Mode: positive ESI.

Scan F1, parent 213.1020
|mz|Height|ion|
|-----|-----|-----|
|213.1025|100|C13H13N2O+ (precursor)|
|169.0761|40|C11H9N2+ (C2H4O lost)|
|170.0855|22||
|116.0501|9|C8H6N+ (C5H7NO lost)|
|125.9852|7||
|198.0798|7|C12H10N2O+•|
|144.0678|6|C9H8N2+•|
|65.0392|6|C5H5+ (C8H8N2O lost)|
|70.0674|6||
|111.0778|5||
ID: Likely formula C13H12N2O ([M+H]+, ion C13H13N2O+). Observed at 18.2 min.
Structure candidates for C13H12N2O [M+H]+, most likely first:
43% Harmine, COc1ccc2c(c1)[nH]c1c(C)nccc12
9% 6-Methoxyharman, COc1ccc2[nH]c3c(C)nccc3c2c1
48% not listed

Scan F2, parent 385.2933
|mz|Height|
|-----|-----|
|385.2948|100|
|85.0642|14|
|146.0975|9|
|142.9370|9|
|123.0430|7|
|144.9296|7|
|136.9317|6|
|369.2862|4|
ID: Unassigned. Observed at 18.0 min.

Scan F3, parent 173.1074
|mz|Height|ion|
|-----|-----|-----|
|173.1079|100|C11H13N2+ (precursor)|
|67.0544|16|C5H7+ (C6H6N2 lost)|
|91.0546|15|C7H7+ (C4H6N2 lost)|
|144.0685|13|C9H8N2+•|
|105.0446|13|C6H5N2+ (C5H8 lost)|
|55.0540|12|C4H7+ (C7H6N2 lost)|
|81.0687|12||
|142.0667|9||
|110.1040|9||
|155.1078|8||
ID: Composition C11H13N2+; not identified further. Observed at 18.3 min.

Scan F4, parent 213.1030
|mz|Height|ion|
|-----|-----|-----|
|213.1024|100|C13H13N2O+ (precursor)|
|170.0842|54|C11H10N2+•|
|169.0760|28|C11H9N2+ (C2H4O lost)|
|198.0790|19|C12H10N2O+•|
|171.0857|9||
|115.0554|7||
|156.0556|6||
|155.0643|5||
|118.0670|4||
|144.0816|4|C10H10N+ (C3H3NO lost)|
ID: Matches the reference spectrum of Harmine. Formula C13H12N2O, ion [M+H]+, structure COc1ccc2c(c1)[nH]c1c(C)nccc12. Observed at 18.4 min.

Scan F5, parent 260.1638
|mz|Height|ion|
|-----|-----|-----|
|260.1648|100|C16H22NO2+ (precursor)|
|175.0637|53|C10H9NO2+•|
|146.0604|37|C9H8NO+ (C7H14O lost)|
|188.0706|30|C11H10NO2+ (C5H12 lost)|
|119.0710|12||
|81.0697|12||
|85.0653|9||
|147.0654|7||
|176.0646|7||
|130.0668|7||
ID: [M+H]+ of C16H21NO2. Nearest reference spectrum 2-heptyl-3-hydroxy-4(1H)-Quinolone, CCCCCCCc1[nH]c2ccccc2c(=O)c1O; the fit is partial, so an isomer is as likely. Observed at 18.3 min.

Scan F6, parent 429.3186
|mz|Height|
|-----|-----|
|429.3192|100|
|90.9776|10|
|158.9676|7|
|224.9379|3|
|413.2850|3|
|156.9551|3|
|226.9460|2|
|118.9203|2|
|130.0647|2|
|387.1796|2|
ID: Not annotated. Observed at 18.0 min.

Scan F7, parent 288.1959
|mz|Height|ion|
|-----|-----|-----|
|288.1962|100|C18H26NO2+ (precursor)|
|147.0682|65|C9H9NO+•|
|188.0711|42|C11H10NO2+ (C7H16 lost)|
|119.0718|28||
|70.0652|20|C4H8N+|
|146.0594|17|C9H8NO+ (C9H18O lost)|
|200.1099|16||
|148.0649|14||
|223.1366|12|C16H17N+•|
|175.0656|11||
ID: Composition C18H26NO2+; not identified further. Observed at 18.2 min.

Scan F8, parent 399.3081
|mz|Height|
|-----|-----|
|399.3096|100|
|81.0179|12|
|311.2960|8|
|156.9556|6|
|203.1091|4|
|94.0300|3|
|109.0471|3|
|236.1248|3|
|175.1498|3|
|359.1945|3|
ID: No annotation. Observed at 18.4 min.

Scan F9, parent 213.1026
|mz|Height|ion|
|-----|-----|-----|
|170.0834|100|C11H10N2+•|
|213.1020|79|C13H13N2O+ (precursor)|
|169.0772|59||
|198.0795|29|C12H10N2O+•|
|144.0811|21|C10H10N+ (C3H3NO lost)|
|115.0543|17|C9H7+ (C4H6N2O lost)|
|128.0508|13||
|171.0873|12||
|153.0546|11||
|155.0587|11||
ID: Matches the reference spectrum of Harmine. Formula C13H12N2O, ion [M+H]+, structure COc1ccc2c(c1)[nH]c1c(C)nccc12. Observed at 18.0 min.

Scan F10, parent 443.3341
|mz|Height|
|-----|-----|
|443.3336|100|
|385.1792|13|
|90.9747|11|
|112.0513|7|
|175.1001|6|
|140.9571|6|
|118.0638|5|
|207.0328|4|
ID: Unassigned. Observed at 18.2 min.

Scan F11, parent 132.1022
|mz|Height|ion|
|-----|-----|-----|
|86.0956|100|C5H12N+ (CH2O2 lost)|
|69.0703|25|C5H9+ (CH5NO2 lost)|
|58.0645|14|C3H8N+ (C3H6O2 lost)|
|73.0276|14|C3H5O2+ (C3H9N lost)|
|62.9282|12||
ID: Likely formula C6H13NO2 ([M+H]+, ion C6H14NO2+). Likely class: Carboxylic acids and derivatives. Observed at 18.2 min.
Structure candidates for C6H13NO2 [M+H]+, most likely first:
30% Isoleucine, CCC(C)C(N)C(=O)O
11% Leucine, CC(C)CC(N)C(=O)O
6% Norleucine, CCCCC(N)C(=O)O
53% not listed

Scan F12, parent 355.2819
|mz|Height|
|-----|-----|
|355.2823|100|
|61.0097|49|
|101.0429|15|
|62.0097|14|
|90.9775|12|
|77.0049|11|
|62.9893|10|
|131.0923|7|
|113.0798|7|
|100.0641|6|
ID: Not annotated. Observed at 18.4 min.

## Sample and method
Sample origin: Pseudomonas aeruginosa
Acquired on: timsTOF Pro
This injection: time: grown to OD600 about 2; method: reversed-phase C18 LC-MS, ESI positive, timsTOF Pro; medium: LB medium; material: bacterial cell pellet; extract: methanol; strain: isolate Psae1439
Title: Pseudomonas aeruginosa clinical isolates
Tags: Pseudomonas aeruginosa
